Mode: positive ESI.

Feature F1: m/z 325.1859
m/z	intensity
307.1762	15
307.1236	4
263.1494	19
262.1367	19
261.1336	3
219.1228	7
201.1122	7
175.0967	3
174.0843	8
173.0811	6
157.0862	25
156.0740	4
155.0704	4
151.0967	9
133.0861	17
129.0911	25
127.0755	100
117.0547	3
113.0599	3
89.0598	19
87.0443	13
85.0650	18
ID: Assigned ions: 263.1494 C12H23O6+, 157.0862 C8H13O3+, 129.0911 C7H13O2+, 127.0755 C7H11O2+, 89.0598 C4H9O2+, 85.0650 C5H9O+. Likely formula C14H28O8 ([M+H]+, ion C14H29O8+). Confidence 0.96. RT = 241 s

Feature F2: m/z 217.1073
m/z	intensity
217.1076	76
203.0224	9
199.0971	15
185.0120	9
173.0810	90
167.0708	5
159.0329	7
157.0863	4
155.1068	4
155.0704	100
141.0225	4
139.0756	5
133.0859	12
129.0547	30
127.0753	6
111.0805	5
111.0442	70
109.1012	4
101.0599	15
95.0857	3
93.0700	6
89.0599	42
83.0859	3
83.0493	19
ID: Ion formula C10H17O5+; adduct and structure open. Possibly formed in the source. Confidence 0.99. RT = 244 s

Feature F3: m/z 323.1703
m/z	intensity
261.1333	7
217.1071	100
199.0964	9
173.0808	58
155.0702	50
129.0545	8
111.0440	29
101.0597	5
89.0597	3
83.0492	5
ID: Peaks explained: 217.1071 C10H17O5+, 173.0808 C8H13O4+, 155.0702 C8H11O3+. Ion formula C14H27O8+; adduct and structure open. Confidence 0.98. RT = 255 s

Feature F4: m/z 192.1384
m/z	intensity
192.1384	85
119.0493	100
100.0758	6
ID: Assigned ions: 119.0493 C8H7O+, 100.0758 C5H10NO+. Ion formula C12H18NO+; adduct and structure open. Likely class: Benzene and substituted derivatives. Confidence 1.00. RT = 243 s

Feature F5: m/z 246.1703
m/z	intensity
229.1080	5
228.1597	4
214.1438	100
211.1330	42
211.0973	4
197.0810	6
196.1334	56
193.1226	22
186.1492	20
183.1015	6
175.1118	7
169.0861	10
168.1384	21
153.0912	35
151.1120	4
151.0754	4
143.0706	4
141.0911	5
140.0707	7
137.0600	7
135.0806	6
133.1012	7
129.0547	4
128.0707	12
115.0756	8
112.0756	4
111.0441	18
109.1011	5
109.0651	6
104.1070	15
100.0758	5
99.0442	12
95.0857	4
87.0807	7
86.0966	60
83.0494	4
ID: Fragments: 214.1438 C11H20NO3+, 211.1330 C12H19O3+, 196.1334 C11H18NO2+, 193.1226 C12H17O2+, 153.0912 C9H13O2+, 86.0966 C5H12N+. Ion formula C12H24NO4+; adduct and structure open. Confidence 1.00. RT = 253 s

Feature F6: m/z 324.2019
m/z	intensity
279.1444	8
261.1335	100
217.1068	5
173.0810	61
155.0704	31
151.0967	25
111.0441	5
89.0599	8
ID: Peaks explained: 261.1335 C12H21O6+, 173.0810 C8H13O4+. Likely formula C14H26O7 ([M+NH4]+, ion C14H30NO7+). Confidence 0.96. RT = 241 s.
Ranked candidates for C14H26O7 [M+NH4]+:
6-[2-[2-(2-ethoxyethoxy)ethoxy]ethoxy]-6-oxohexanoic acid, CCOCCOCCOCCOC(=O)CCCCC(=O)O: 0.14
CCOC(=O)CCCCC(=O)OCCOCCOCCO (in silico): 0.05
not listed: 0.81

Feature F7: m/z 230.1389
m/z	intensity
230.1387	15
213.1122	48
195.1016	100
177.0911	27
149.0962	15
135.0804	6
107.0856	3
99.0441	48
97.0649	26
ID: Peaks explained: 213.1122 C11H17O4+, 195.1016 C11H15O3+, 177.0911 C11H13O2+, 99.0441 C5H7O2+. Ion formula C11H20NO4+; adduct and structure open. Confidence 1.00. RT = 254 s

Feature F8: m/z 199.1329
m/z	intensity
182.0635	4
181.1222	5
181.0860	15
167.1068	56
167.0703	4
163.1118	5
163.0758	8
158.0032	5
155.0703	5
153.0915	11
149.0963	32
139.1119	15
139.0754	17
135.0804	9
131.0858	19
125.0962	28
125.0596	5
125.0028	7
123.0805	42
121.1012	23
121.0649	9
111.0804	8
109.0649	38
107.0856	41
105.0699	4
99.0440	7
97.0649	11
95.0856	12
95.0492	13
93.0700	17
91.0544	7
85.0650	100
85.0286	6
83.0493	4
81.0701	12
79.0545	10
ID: Peaks explained: 167.1068 C10H15O2+, 123.0805 C8H11O+, 85.0650 C5H9O+. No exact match. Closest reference: Methyl jasmonate, CCC=CCC1C(=O)CCC1CC(=O)OC ([M+H]+ 225.1485), shifted by -26.0157 (-C2H2). So [M+H]+ of C11H18O3. The link is tentative. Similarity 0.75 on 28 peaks. RT = 251 s

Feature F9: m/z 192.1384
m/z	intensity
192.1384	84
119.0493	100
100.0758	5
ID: Peaks explained: 119.0493 C8H7O+, 100.0758 C5H10NO+. Ion formula C12H18NO+; adduct and structure open. Confidence 1.00. RT = 237 s

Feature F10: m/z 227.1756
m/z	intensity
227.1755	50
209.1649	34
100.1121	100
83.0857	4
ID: Ion formula C12H23N2O2+; adduct and structure open. Confidence 1.00. RT = 240 s

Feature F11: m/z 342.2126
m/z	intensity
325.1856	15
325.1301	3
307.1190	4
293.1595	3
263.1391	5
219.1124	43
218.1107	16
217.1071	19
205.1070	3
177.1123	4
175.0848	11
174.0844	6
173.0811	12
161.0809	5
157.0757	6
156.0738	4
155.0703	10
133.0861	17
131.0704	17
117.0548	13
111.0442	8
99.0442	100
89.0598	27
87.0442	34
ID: Main product ions: 325.1856 C14H29O8+, 133.0861 C6H13O3+, 131.0704 C6H11O3+, 99.0442 C5H7O2+, 89.0598 C4H9O2+, 87.0442 C4H7O2+. Likely formula C14H28O8 ([M+NH4]+, ion C14H32NO8+). Confidence 0.99. RT = 256 s

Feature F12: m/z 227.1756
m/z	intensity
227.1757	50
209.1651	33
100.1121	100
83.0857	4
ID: Peaks explained: 209.1651 C12H21N2O+, 100.1121 C6H14N+, 83.0857 C6H11+. Ion formula C12H23N2O2+; adduct and structure open. Confidence 1.00. RT = 246 s

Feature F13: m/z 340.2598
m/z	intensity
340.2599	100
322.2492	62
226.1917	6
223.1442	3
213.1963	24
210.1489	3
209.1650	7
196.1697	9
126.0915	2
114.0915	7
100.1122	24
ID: Likely formula C18H33N3O3 ([M+H]+, ion C18H34N3O3+). Confidence 0.92. RT = 242 s.
Ranked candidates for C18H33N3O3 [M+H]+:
O=C1CCCCCNC(=O)CCCCC(=O)NCCCCCCN1 (in silico): 0.17
O=C1CCCCCNC(=O)CCCCCNC(=O)CCCCCN1: 0.12
not listed: 0.71

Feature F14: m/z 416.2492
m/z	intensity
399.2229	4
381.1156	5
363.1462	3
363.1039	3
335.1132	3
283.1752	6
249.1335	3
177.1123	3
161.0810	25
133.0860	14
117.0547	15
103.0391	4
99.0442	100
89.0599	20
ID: Peaks explained: 161.0810 C7H13O4+, 99.0442 C5H7O2+, 89.0599 C4H9O2+. Likely formula C17H34O10 ([M+NH4]+, ion C17H38NO10+). Confidence 0.98. RT = 236 s

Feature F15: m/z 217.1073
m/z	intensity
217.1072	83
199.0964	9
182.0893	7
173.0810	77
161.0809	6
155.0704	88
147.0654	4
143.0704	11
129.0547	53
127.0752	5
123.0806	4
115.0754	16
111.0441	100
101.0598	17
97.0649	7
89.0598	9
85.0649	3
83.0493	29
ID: Peaks explained: 173.0810 C8H13O4+, 155.0704 C8H11O3+, 111.0441 C6H7O2+. Ion formula C10H17O5+; adduct and structure open. Possibly formed in the source. Confidence 0.99. RT = 238 s

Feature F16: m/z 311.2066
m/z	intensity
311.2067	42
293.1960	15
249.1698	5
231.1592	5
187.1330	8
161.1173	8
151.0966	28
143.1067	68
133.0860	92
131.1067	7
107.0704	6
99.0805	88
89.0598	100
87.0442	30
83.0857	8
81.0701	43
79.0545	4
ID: Likely formula C14H30O7 ([M+H]+, ion C14H31O7+). Confidence 0.97. RT = 253 s

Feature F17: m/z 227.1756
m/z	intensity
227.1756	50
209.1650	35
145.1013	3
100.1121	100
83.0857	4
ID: Main product ions: 209.1650 C12H21N2O+, 100.1121 C6H14N+. Ion formula C12H23N2O2+; adduct and structure open. Confidence 1.00. RT = 252 s

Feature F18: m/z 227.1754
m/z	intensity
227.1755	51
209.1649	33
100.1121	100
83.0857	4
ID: Fragments: 209.1649 C12H21N2O+, 100.1121 C6H14N+. Ion formula C12H23N2O2+; adduct and structure open. Confidence 1.00. RT = 234 s

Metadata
Source given for the study: environmental samples
Acquired on: Q Exactive
Setting: coral reef
Material: reef water dissolved organic matter
Study: Moorea2021 Diel PearlJam Recharge
